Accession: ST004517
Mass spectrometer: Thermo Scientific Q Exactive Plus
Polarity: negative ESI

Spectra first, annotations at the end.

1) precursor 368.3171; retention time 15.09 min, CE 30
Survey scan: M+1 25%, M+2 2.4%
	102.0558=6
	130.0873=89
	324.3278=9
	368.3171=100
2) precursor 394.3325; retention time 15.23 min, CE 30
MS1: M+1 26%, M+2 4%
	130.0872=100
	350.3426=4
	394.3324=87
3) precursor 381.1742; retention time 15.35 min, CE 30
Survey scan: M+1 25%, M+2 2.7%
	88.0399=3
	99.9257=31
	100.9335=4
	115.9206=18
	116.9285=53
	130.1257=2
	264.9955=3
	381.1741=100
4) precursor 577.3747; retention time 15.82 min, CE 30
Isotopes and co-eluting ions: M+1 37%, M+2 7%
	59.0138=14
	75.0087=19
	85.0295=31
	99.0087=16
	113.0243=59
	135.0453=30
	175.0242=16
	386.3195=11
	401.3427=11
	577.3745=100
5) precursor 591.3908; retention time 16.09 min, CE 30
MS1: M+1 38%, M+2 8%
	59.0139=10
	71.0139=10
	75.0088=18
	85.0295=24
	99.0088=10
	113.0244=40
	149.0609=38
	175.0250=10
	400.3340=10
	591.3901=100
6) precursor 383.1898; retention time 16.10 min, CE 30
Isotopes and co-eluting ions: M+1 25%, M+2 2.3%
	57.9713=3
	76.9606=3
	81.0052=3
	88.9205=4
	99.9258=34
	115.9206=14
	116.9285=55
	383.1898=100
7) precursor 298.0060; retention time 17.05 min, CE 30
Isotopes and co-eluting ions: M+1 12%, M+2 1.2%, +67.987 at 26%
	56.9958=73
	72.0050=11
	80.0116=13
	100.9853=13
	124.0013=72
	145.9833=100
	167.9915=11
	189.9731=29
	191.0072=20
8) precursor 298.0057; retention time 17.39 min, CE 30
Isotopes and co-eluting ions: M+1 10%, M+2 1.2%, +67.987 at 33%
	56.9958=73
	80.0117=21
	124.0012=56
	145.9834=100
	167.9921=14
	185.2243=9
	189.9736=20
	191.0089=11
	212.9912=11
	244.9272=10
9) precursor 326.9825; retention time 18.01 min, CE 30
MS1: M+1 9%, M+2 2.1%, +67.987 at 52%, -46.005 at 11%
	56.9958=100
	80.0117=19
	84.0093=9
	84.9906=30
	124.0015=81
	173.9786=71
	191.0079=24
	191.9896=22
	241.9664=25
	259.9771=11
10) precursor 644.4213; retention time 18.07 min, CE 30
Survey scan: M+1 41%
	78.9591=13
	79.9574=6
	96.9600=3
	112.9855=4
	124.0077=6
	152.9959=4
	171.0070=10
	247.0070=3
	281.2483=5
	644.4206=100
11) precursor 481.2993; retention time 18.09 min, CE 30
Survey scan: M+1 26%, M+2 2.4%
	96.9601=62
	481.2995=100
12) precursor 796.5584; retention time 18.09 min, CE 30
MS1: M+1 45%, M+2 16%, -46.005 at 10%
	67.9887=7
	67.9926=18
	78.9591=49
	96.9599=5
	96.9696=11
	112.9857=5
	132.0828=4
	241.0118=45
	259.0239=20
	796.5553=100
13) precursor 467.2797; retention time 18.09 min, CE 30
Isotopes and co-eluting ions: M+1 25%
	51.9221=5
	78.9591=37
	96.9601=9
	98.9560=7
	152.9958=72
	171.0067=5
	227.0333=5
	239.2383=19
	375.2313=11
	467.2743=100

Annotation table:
1 (368.3171): Likely formula C22H43NO3 ([M-H]-, ion C22H42NO3-). Class: Carboxylic acids and derivatives.
Peaks: 102.0558 C4H8NO2-; 130.0873 C6H12NO2-; 324.3278 C21H42NO- loss of CO2; 368.3171 precursor
Ranked candidates for C22H43NO3 [M-H]-: 30% Leu-C16:0, CCCCCCCCCCCCCCCC(=O)NC(CC(C)C)C(=O)O; 12% N-Palmitoyl isoleucine, CCCCCCCCCCCCCCCC(=O)NC(C(=O)O)C(C)CC; 58% other
2 (394.3325): Likely formula C24H45NO3 ([M-H]-, ion C24H44NO3-). Class: Carboxylic acids and derivatives.
Peaks: 130.0872 C6H12NO2-; 350.3426 C23H44NO- loss of CO2; 394.3324 precursor
3 (381.1742): No annotation.
4 (577.3747): Likely formula C33H54O8 ([M-H]-, ion C33H53O8-).
Peaks: 59.0138 C2H3O2-; 75.0087 C2H3O3-; 85.0295 C4H5O2-; 99.0087 C4H3O3-; 113.0243 C5H5O3-; 135.0453 C8H7O2-; 175.0242 C6H7O6-; 386.3195 C26H42O2-•; 401.3427 C27H45O2-; 577.3745 precursor
5 (591.3908): Ion formula C34H55O8-; adduct and structure open. Class: Prenol lipids.
Peaks: 59.0139 C2H3O2-; 71.0139 C3H3O2-; 75.0088 C2H3O3-; 85.0295 C4H5O2-; 99.0088 C4H3O3-; 113.0244 C5H5O3-; 149.0609 C9H9O2-; 175.0250 C6H7O6-; 400.3340 C27H44O2-•; 591.3901 precursor
6 (383.1898): Unknown.
7 (298.0060): Not annotated.
8 (298.0057): No annotation.
9 (326.9825): Not annotated.
10 (644.4213): Unassigned.
11 (481.2993): Likely formula C27H46O5S ([M-H]-, ion C27H45O5S-). Class: Steroids and steroid derivatives.
Peaks: 96.9601 HO4S-; 481.2995 precursor
Ranked candidates for C27H46O5S [M-H]-: 44% larsucosterol, CC(CCCC(C)(C)O)C1CCC2C3CC=C4CC(OS(=O)(=O)O)CCC4(C)C3CCC12C; 8% hydroxycholesterol 24-sulfate, CC(C)C(CCC(C)C1CCC2C3CC=C4CC(O)CCC4(C)C3CCC12C)OS(=O)(=O)O; 7% hydroxycholesterol 3-sulfate, CC(C)C(O)CCC(C)C1CCC2C3CC=C4CC(OS(=O)(=O)O)CCC4(C)C3CCC12C; 4% 26-hydroxycholesterol 3-sulfate, CC(CO)CCCC(C)C1CCC2C3CC=C4CC(OS(=O)(=O)O)CCC4(C)C3CCC12C; 3% CC(C)CCCC(C)C1CCC2C3CC4OC45CC(OS(=O)(=O)O)CCC5(C)C3CCC12C; 34% other
12 (796.5584): Unassigned.
13 (467.2797): [M-H]- of C22H45O8P. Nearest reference: LPG O-16:1; the fit is partial.
Peaks: 78.9591 O3P-; 152.9958 C3H6O5P-; 171.0067 C3H8O6P-; 227.0333 C6H12O7P-; 239.2383 C16H31O-; 375.2313 C19H36O5P- loss of C3H8O3; 467.2743 precursor
